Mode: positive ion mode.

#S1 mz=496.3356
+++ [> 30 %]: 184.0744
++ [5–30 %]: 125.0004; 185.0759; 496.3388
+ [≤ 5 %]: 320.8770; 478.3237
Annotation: Ion formula C24H51NO7P+; adduct and structure open. Estimated probability 0.99. It comes off at 40.6 min.

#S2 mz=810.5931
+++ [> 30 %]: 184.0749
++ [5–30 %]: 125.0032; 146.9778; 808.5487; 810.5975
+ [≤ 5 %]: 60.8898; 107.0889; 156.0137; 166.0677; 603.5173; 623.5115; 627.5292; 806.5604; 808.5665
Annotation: Likely formula C46H84NO8P ([M+H]+, ion C46H85NO8P+). Estimated probability 1.00. It comes off at 44.5 min.

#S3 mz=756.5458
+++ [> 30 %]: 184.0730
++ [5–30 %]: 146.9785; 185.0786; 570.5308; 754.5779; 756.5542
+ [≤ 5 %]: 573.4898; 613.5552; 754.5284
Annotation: Likely formula C42H78NO8P ([M+H]+, ion C42H79NO8P+). Estimated probability 0.96. It comes off at 48.5 min.

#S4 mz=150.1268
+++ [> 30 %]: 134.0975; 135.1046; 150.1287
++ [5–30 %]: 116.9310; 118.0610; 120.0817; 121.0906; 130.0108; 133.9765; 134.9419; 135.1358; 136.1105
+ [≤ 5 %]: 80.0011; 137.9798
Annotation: Ion formula C10H16N+; adduct and structure open. Estimated probability 1.00. It comes off at 29.1 min.

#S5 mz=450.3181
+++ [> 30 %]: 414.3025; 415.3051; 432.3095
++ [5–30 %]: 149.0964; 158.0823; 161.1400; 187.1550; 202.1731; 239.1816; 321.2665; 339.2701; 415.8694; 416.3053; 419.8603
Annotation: Glycoursodeoxycholic acid, CC(CCC(=O)NCC(=O)O)C1CCC2C3C(O)CC4CC(O)CCC4(C)C3CCC12C or a close isomer (C26H43NO5, [M+H]+). Estimated probability 0.96. It comes off at 34.3 min.
Ranked candidates for C26H43NO5 [M+H]+: glycodeoxycholic acid, CC(CCC(=O)NCC(=O)O)C1CCC2C3CCC4CC(O)CCC4(C)C3CC(O)C12C: 0.30; Glycohyodeoxycholic acid, CC(CCC(=O)NCC(=O)O)C1CCC2C3CC(O)C4CC(O)CCC4(C)C3CCC12C: 0.08; Glycoursodeoxycholic acid, CC(CCC(=O)NCC(=O)O)C1CCC2C3C(O)CC4CC(O)CCC4(C)C3CCC12C: 0.06; something else: 0.56

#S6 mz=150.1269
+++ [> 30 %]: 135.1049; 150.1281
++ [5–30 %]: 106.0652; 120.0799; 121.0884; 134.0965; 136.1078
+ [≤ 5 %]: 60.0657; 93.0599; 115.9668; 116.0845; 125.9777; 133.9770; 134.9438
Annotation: Ion formula C10H16N+; adduct and structure open. Estimated probability 1.00. It comes off at 36.0 min.

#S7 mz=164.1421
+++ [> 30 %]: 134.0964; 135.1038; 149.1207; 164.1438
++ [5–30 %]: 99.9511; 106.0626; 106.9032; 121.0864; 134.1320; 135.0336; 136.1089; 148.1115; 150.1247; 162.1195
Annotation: Likely formula C11H17N ([M+H]+, ion C11H18N+). Estimated probability 0.95. It comes off at 44.8 min.

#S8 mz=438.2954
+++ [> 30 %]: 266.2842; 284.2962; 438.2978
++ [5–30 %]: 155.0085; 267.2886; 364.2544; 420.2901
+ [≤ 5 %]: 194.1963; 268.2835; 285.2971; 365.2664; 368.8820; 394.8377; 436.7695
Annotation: Likely formula C21H44NO6P ([M+H]+, ion C21H45NO6P+). Class: Glycerophospholipids. Estimated probability 0.94. It comes off at 42.5 min.

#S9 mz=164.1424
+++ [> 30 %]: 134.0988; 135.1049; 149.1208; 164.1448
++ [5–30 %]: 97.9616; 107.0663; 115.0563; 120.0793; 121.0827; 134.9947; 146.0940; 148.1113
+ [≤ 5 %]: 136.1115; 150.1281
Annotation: Likely formula C11H17N ([M+H]+, ion C11H18N+). Estimated probability 0.95. It comes off at 43.8 min.

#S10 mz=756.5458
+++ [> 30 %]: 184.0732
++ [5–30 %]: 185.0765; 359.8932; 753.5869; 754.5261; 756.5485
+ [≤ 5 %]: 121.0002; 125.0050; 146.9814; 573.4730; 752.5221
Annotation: Likely formula C42H78NO8P ([M+H]+, ion C42H79NO8P+). Estimated probability 0.96. It comes off at 48.1 min.

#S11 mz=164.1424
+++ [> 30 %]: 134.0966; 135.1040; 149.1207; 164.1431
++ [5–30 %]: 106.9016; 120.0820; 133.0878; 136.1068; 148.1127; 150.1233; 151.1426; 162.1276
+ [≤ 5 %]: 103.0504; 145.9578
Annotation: Likely formula C11H17N ([M+H]+, ion C11H18N+). Estimated probability 0.98. It comes off at 45.3 min.

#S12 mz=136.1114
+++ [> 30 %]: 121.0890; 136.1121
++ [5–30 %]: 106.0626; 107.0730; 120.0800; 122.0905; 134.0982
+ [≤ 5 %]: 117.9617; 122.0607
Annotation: Ion formula C9H14N+; adduct and structure open. Estimated probability 0.92. It comes off at 46.1 min.

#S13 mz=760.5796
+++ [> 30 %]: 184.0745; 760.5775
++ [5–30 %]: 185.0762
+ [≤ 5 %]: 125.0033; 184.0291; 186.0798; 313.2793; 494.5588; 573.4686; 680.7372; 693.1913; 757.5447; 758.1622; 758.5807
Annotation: Likely formula C42H82NO8P ([M+H]+, ion C42H83NO8P+). Estimated probability 0.93. It comes off at 48.5 min.

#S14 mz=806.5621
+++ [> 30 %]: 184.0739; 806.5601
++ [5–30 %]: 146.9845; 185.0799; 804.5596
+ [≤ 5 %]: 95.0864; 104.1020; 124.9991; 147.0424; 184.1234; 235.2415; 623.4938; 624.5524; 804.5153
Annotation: Likely formula C46H80NO8P ([M+H]+, ion C46H81NO8P+). Class: Glycerophospholipids. Estimated probability 0.90. It comes off at 46.2 min.

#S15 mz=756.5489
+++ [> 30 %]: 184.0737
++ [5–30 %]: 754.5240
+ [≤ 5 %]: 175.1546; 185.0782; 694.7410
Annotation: Likely formula C42H78NO8P ([M+H]+, ion C42H79NO8P+). Estimated probability 0.98. It comes off at 44.8 min.

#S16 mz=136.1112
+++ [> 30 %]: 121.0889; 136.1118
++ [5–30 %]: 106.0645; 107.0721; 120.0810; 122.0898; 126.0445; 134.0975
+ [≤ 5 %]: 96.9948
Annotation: Ion formula C9H14N+; adduct and structure open. Class: Pyridines and derivatives. Estimated probability 1.00. It comes off at 45.6 min.

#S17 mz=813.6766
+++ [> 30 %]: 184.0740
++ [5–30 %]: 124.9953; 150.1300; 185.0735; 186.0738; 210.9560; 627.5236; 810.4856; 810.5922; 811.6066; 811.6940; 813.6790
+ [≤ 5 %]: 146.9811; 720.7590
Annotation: Likely formula C47H93N2O6P ([M+H]+, ion C47H94N2O6P+). Estimated probability 0.92. It comes off at 46.8 min.

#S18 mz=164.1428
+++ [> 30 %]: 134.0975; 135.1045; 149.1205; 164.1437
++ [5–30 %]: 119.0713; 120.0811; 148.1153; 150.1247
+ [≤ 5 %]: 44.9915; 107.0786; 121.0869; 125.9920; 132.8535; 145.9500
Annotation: Likely formula C11H17N ([M+H]+, ion C11H18N+). Estimated probability 0.95. It comes off at 45.3 min.

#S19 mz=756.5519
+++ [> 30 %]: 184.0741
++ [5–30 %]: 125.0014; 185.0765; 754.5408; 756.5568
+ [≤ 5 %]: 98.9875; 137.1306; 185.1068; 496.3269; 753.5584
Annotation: Likely formula C42H78NO8P ([M+H]+, ion C42H79NO8P+). Estimated probability 0.97. It comes off at 45.5 min.

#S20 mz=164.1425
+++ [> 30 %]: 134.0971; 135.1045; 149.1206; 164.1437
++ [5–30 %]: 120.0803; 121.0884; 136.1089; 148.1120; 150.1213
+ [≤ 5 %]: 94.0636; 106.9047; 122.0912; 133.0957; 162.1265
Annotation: Likely formula C11H17N ([M+H]+, ion C11H18N+). Estimated probability 0.96. It comes off at 48.5 min.

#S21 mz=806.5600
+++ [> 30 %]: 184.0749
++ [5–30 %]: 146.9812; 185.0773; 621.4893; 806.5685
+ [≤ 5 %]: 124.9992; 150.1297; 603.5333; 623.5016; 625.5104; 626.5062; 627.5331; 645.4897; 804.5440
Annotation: Likely formula C46H80NO8P ([M+H]+, ion C46H81NO8P+). Estimated probability 0.91. It comes off at 47.7 min.

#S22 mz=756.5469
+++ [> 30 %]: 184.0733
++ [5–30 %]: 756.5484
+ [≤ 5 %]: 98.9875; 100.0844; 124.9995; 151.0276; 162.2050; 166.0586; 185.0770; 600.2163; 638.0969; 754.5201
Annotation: Likely formula C42H78NO8P ([M+H]+, ion C42H79NO8P+). Estimated probability 0.96. It comes off at 44.6 min.

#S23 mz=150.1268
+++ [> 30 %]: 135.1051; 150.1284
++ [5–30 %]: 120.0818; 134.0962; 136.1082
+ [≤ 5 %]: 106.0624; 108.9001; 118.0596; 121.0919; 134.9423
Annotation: Ion formula C10H16N+; adduct and structure open. Class: Pyridines and derivatives. Estimated probability 1.00. It comes off at 37.5 min.

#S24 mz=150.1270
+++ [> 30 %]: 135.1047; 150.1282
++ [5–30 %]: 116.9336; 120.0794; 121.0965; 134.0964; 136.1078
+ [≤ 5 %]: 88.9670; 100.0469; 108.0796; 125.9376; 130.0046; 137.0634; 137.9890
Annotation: Ion formula C10H16N+; adduct and structure open. Estimated probability 1.00. It comes off at 30.2 min.

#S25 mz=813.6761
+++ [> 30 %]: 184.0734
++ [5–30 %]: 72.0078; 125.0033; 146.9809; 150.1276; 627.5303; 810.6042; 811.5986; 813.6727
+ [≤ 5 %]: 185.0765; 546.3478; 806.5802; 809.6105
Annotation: Likely formula C47H93N2O6P ([M+H]+, ion C47H94N2O6P+). Estimated probability 0.92. It comes off at 46.6 min.

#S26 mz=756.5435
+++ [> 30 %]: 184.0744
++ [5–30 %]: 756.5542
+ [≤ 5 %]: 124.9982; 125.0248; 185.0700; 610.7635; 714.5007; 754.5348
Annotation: Likely formula C42H78NO8P ([M+H]+, ion C42H79NO8P+). Class: Glycerophospholipids. Estimated probability 0.97. It comes off at 46.5 min.

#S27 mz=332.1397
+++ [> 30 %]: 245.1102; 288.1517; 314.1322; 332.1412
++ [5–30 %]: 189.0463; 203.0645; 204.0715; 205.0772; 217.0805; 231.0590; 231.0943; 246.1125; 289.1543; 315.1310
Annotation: Likely formula C17H18FN3O3 ([M+H]+, ion C17H19FN3O3+). Estimated probability 1.00. It comes off at 17.2 min.

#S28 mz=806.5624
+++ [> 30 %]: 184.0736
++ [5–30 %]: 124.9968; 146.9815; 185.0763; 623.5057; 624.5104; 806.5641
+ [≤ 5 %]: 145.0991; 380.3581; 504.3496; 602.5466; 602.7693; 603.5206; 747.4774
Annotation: Likely formula C46H80NO8P ([M+H]+, ion C46H81NO8P+). Estimated probability 0.91. It comes off at 45.1 min.

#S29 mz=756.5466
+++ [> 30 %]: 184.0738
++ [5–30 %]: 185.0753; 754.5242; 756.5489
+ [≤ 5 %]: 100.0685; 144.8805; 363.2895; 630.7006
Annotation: Likely formula C42H78NO8P ([M+H]+, ion C42H79NO8P+). Class: Glycerophospholipids. Estimated probability 0.97. It comes off at 43.3 min.

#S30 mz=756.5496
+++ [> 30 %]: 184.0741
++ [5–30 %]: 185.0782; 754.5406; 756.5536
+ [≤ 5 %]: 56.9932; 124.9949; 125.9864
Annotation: Likely formula C42H78NO8P ([M+H]+, ion C42H79NO8P+). Estimated probability 0.98. It comes off at 45.4 min.

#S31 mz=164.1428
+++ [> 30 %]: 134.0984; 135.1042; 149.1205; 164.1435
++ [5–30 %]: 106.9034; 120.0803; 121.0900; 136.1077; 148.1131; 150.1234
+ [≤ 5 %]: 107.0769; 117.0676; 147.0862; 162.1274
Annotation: Likely formula C11H17N ([M+H]+, ion C11H18N+). Estimated probability 0.96. It comes off at 50.5 min.

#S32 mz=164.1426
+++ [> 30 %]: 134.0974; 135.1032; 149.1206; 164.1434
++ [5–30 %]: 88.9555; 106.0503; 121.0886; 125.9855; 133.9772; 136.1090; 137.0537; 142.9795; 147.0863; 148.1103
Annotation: Likely formula C11H17N ([M+H]+, ion C11H18N+). Estimated probability 0.93. It comes off at 41.7 min.

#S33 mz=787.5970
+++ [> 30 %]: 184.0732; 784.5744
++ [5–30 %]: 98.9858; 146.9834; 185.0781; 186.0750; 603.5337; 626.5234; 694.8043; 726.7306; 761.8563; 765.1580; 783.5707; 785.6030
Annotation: Likely formula C43H80NO8P ([M+NH4]+, ion C43H84N2O8P+). Estimated probability 0.92. It comes off at 48.2 min.

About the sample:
Species: Homo sapiens
Acquired on: maXis
Study design: Metabolomics of human cystic fibrosis lung tissue samples analysed by mass spectrometry.
Material: lung tissue
Clinical group: cystic fibrosis
Method: maXis instrument
Title: CysticFibrosis LungTissue
